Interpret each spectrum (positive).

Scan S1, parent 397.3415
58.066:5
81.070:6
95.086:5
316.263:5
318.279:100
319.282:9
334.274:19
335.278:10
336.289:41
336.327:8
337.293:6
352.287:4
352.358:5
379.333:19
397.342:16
Formula C23H44N2O3 ([M+H]+), rings plus double bonds: 3. No structure assigned. tR 6.1 min.
Peak assignments: 58.066 = C3H8N+; 81.070 = C6H9+; 95.086 = C7H11+; 316.263 = C21H34NO+ (C2H11NO2 lost); 318.279 = C21H36NO+ (C2H9NO2 lost); 334.274 = C21H36NO2+ (C2H9NO lost); 336.289 = C21H38NO2+ (C2H7NO lost); 336.327 = C22H42NO+ (CH3NO2 lost); 352.287 = C21H38NO3+ (C2H7N lost); 379.333 = C23H43N2O2+ (H2O lost); 397.342 = C23H45N2O3+ (precursor)

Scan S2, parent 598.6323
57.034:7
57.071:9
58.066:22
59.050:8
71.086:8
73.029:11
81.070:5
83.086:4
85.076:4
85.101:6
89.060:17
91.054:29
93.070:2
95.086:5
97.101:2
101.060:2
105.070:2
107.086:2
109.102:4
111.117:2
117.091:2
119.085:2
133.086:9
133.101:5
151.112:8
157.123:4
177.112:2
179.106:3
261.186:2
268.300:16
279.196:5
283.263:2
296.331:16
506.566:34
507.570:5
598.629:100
Ion C42H80N+, likely [M]+ of C42H80N; structure open. Likely class: Benzene and substituted derivatives. (p = 0.97). tR 6.1 min.
Peak assignments: 57.071 = C4H9+; 58.066 = C3H8N+; 71.086 = C5H11+; 81.070 = C6H9+; 83.086 = C6H11+; 85.101 = C6H13+; 91.054 = C7H7+; 93.070 = C7H9+; 95.086 = C7H11+; 97.101 = C7H13+; 105.070 = C8H9+; 107.086 = C8H11+; 109.102 = C8H13+; 111.117 = C8H15+; 119.085 = C9H11+; 133.101 = C10H13+; 268.300 = C18H38N+; 296.331 = C20H42N+; 506.566 = C35H72N+ (C7H8 lost); 598.629 = C42H80N+ (precursor)
Possible structures for C42H80N [M]+ (probability): benzyl-di(heptadecyl)-methylazanium, CCCCCCCCCCCCCCCCC[N+](C)(CCCCCCCCCCCCCCCCC)Cc1ccccc1 (11%); CCCCCCCCCCCCCCCCCC[N+](C)(CCCCCCCCCCCCCCCC)Cc1ccccc1 (in silico) (4%); other (85%)

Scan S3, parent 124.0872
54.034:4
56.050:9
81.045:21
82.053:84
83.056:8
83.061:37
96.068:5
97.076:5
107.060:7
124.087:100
The ion is C6H10N3+. (p = 1.00). tR 6.1 min.
Peak assignments: 54.034 = C3H4N+ (C3H6N2 lost); 56.050 = C3H6N+ (C3H4N2 lost); 81.045 = C4H5N2+ (C2H5N lost); 83.061 = C4H7N2+ (C2H3N lost); 97.076 = C5H9N2+ (HCN lost); 107.060 = C6H7N2+ (NH3 lost); 124.087 = C6H10N3+ (precursor)

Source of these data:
Organism or sample type: Homo sapiens
Acquired on: Q Exactive
Study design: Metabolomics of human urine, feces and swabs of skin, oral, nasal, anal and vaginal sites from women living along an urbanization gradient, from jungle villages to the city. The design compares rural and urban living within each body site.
Method: C18 positive ESI, Q Exactive
Run type: standard
Material: standard mix of compounds
Study: Amerindians UrbanizationGradient
Keywords: feces, urine, skin, urban
